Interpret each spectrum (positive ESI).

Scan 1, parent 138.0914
52.9646 53
52.9723 54
56.0076 60
63.0798 54
77.0384 99 C6H5+ (loss of C2H7NO)
91.0540 228 C7H7+ (loss of CH5NO)
93.0697 188 C7H9+ (loss of CH3NO)
95.0490 213 C6H7O+ (loss of C2H5N)
96.0554 74
96.9215 128
103.0540 204 C8H7+ (loss of H2O + NH3)
103.9759 57
121.0646 999 C8H9O+ (loss of NH3)
126.8657 55
Composition C8H12NO+; not identified further. Class: Benzene and substituted derivatives. Observed at 3.4 min.

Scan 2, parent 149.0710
94.0651 224 C6H8N+ (loss of C2HNO)
104.0493 48 C7H6N+ (loss of CH3NO)
121.0759 999 C7H9N2+ (loss of CO)
132.0443 32
149.0707 404 C8H9N2O+ precursor
C8H9N2O+; most likely C8H8N2O as [M+H]+. No structure assigned. Observed at 2.2 min.

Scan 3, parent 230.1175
152.0618 98
165.0696 99 C13H9+ (loss of CH7NO2)
166.0781 31
167.0853 146 C13H11+ (loss of CH5NO2)
170.0721 39
176.0616 54
177.0695 111 C14H9+ (loss of 2 H2O + NH3)
185.0957 44 C13H13O+ (loss of CH3NO)
195.0800 249 C14H11O+ (loss of H2O + NH3)
198.0671 84
213.0905 999 C14H13O2+ (loss of NH3)
Composition C14H16NO2+; not identified further. Observed at 1.9 min.

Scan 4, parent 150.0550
94.0651 441 C6H8N+ (loss of C2O2)
122.0599 999 C7H8NO+ (loss of CO)
150.0547 830 C8H8NO2+ precursor
Composition C8H8NO2+; not identified further. Observed at 2.2 min.

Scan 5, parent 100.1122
51.0228 51
62.9221 59
83.0855 999 C6H11+ (loss of NH3)
100.1119 357 C6H14N+ precursor
Composition C6H14N+; not identified further. Observed at 2.1 min.

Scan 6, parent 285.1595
91.0542 61 C7H7+
93.0699 133 C7H9+
95.0490 31
103.0541 104 C8H7+
121.0647 999 C8H9O+
165.1020 260 C9H13N2O+
285.1591 839 C17H21N2O2+ precursor
Composition C17H21N2O2+; not identified further. Observed at 1.7 min.

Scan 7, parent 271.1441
60.9803 52
80.0491 49 C5H6N+
110.9360 51
112.8956 200
117.0572 54
121.0645 77 C8H9O+
134.0595 150 C8H8NO+
135.0673 56
165.0702 50 C13H9+
166.0773 62
191.0853 50 C15H11+ (loss of CH8N2O2)
209.0940 59
225.0905 85 C15H13O2+ (loss of CH6N2)
226.1220 99 C15H16NO+ (loss of CH3NO)
236.1065 138 C16H14NO+ (loss of H2O + NH3)
237.0896 52
254.1169 999 C16H16NO2+ (loss of NH3)
271.1435 146 C16H19N2O2+ precursor
C16H19N2O2+; most likely C16H18N2O2 as [M+H]+. No structure assigned. Observed at 2.2 min.

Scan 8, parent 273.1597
91.0542 354 C7H7+
119.0490 169 C8H7O+
121.0646 518 C8H9O+
136.0755 694 C8H10NO+
138.0911 150 C8H12NO+
178.0772 56
193.1008 51 C15H13+ (loss of CH8N2O2)
198.0908 104 C13H12NO+ (loss of C3H9NO)
210.0670 63
211.1112 53 C15H15O+ (loss of CH6N2O)
213.0907 186 C14H13O2+ (loss of C2H8N2)
214.1222 62 C14H16NO+ (loss of C2H5NO)
221.0956 76
224.0827 58
227.1061 85 C15H15O2+ (loss of CH6N2)
239.1060 651
256.1325 999 C16H18NO2+ (loss of NH3)
273.1587 111 C16H21N2O2+ precursor
C16H21N2O2+; most likely C16H20N2O2 as [M+H]+. No structure assigned. Observed at 2.2 min.
Ranked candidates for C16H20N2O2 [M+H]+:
  0.19 1,2-bis(4-methoxyphenyl)ethane-1,2-diamine, COc1ccc(C(N)C(N)c2ccc(OC)cc2)cc1
  0.04 1,2-bis(2-methoxyphenyl)ethane-1,2-diamine, COc1ccccc1C(N)C(N)c1ccccc1OC
  0.77 not listed

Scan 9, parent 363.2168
97.0648 221 C6H9O+
105.0699 120 C8H9+
109.0648 112 C7H9O+
119.0854 132 C9H11+
121.0646 940 C8H9O+
123.0803 135 C8H11O+
131.0854 111 C10H11+
143.0853 164 C11H11+
145.1010 152 C11H13+
147.1166 140 C11H15+
157.1010 144 C12H13+
159.1169 114 C12H15+
267.1737 172 C19H23O+ (loss of C2H8O4)
269.1893 114 C19H25O+ (loss of C2H6O4)
309.1841 236 C21H25O2+ (loss of 3 H2O)
327.1950 338 C21H27O3+ (loss of 2 H2O)
345.2050 116
363.2157 999 C21H31O5+ precursor
Level 2: Hydrocortisone | C21H30O5 | [M+H]+ | CC12CCC(=O)C=C1CCC1C2C(O)CC2(C)C1CCC2(O)C(=O)CO. Observed at 0.6 min.

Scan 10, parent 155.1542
73.0761 518 C3H9N2+ (loss of C6H10)
83.0856 99 C6H11+ (loss of C3H8N2)
114.0913 122
155.1540 999 C9H19N2+ precursor
Composition C9H19N2+; not identified further. Observed at 1.7 min.
Ranked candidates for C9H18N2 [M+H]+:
  0.14 N'-cyclohexyl-N,N-dimethylmethanimidamide, CN(C)C=NC1CCCCC1
  0.11 N'-cyclohexylpropanimidamide, CCC(N)=NC1CCCCC1
  0.03 N-cyclohexyl-N-methylethanimidamide, CC(=N)N(C)C1CCCCC1
  0.72 not listed

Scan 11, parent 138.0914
77.0387 136 C6H5+ (loss of C2H7NO)
91.0543 198 C7H7+ (loss of CH5NO)
93.0700 177 C7H9+ (loss of CH3NO)
95.0492 189 C6H7O+ (loss of C2H5N)
103.0543 251 C8H7+ (loss of H2O + NH3)
105.0448 61
121.0649 999 C8H9O+ (loss of NH3)
Composition C8H12NO+; not identified further. Class: Benzene and substituted derivatives. Possibly an in-source product of scan 8. Observed at 2.2 min.

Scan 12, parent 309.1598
69.0446 100 C3H5N2+
73.1028 36
91.0542 69 C7H7+
93.0697 128 C7H9+
109.9280 32
112.8956 56
114.8931 36
121.0647 999 C8H9O+
135.0248 40
188.2070 31
189.1019 429 C11H13N2O+
191.9074 36
309.1589 834 C19H21N2O2+ precursor
C19H21N2O2+; most likely C19H20N2O2 as [M+H]+. No structure assigned. Observed at 1.6 min.

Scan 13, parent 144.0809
77.0386 102 C6H5+ (loss of C4H5N)
95.0491 201
103.0542 999 C8H7+ (loss of C2H3N)
105.0446 74
Composition C10H10N+; not identified further. Observed at 2.2 min.

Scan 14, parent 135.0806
77.0386 203 C6H5+ (loss of C3H6O)
79.0542 507 C6H7+ (loss of C3H4O)
91.0542 308 C7H7+ (loss of C2H4O)
92.0619 62
95.0491 446 C6H7O+ (loss of C3H4)
103.0542 551 C8H7+ (loss of CH4O)
105.0446 136
105.0698 999 C8H9+ (loss of CH2O)
119.0488 41 C8H7O+ (loss of CH4)
120.0568 149 C8H8O+•
135.0803 965 C9H11O+ precursor
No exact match. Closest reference: Cuminaldehyde, CC(C)c1ccc(C=O)cc1 ([M+H]+ 149.0961), shifted by -14.0157 (-CH2). That gives C9H10O ([M+H]+). Most simply one CH2 fewer (demethylated form or lower homolog), position undetermined. The link is tentative. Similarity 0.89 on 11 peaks. Observed at 1.8 min.

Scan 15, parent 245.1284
80.0495 350 C5H6N+
81.0573 136
82.0651 38
91.0542 86 C7H7+
93.0699 67 C7H9+
103.0541 45 C8H7+
108.0443 417 C6H6NO+
109.0522 137 C6H7NO+•
121.0647 999 C8H9O+
133.0646 47 C9H9O+
147.0439 101 C9H7O2+ (loss of C5H10N2)
151.0750 33
165.0543 100
182.0960 42 C13H12N+ (loss of CH5NO2)
200.1065 62 C13H14NO+ (loss of CH3NO)
210.0908 35
228.1013 132 C14H14NO2+ (loss of NH3)
245.1279 44 C14H17N2O2+ precursor
Composition C14H17N2O2+; not identified further. Observed at 2.2 min.

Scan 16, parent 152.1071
77.0385 42 C6H5+ (loss of C3H9NO)
79.0543 206 C6H7+ (loss of C3H7NO)
91.0540 61 C7H7+ (loss of C2H7NO)
95.0490 91 C6H7O+ (loss of C3H7N)
103.0541 235 C8H7+ (loss of CH7NO)
105.0698 448 C8H9+ (loss of CH5NO)
120.0567 83
135.0803 999 C9H11O+ (loss of NH3)
Composition C9H14NO+; not identified further. Class: Benzene and substituted derivatives. Observed at 1.8 min.

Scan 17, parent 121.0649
77.0386 251 C6H5+ (loss of C2H4O)
91.0543 586 C7H7+ (loss of CH2O)
93.0699 378 C7H9+ (loss of CO)
95.0492 999 C6H7O+ (loss of C2H2)
103.0542 659 C8H7+ (loss of H2O)
105.0447 306
118.0651 169
121.0647 920 C8H9O+ precursor
Composition C8H9O+; not identified further. Co-elutes with scan 11, which gives this ion as a fragment: possibly formed in the source. Observed at 2.2 min.

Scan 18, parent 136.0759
91.0542 999 C7H7+ (loss of CH3NO)
95.0490 35
107.0490 119 C7H7O+ (loss of CH3N)
118.0650 31
119.0348 32
119.0490 228 C8H7O+ (loss of NH3)
136.0755 216 C8H10NO+ precursor
Composition C8H10NO+; not identified further. Observed at 2.2 min.

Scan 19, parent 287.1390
94.0651 31
121.0646 490 C8H9O+
122.0599 228 C7H8NO+
122.0674 30
138.0911 61 C8H12NO+
150.0546 999 C8H8NO2+
C16H19N2O3+; most likely C16H18N2O3 as [M+H]+. No structure assigned. Observed at 2.2 min.

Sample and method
MS platform: Thermo Fusion
Material: metabolite standards
Method: positive ion mode
Run type: standard
Study: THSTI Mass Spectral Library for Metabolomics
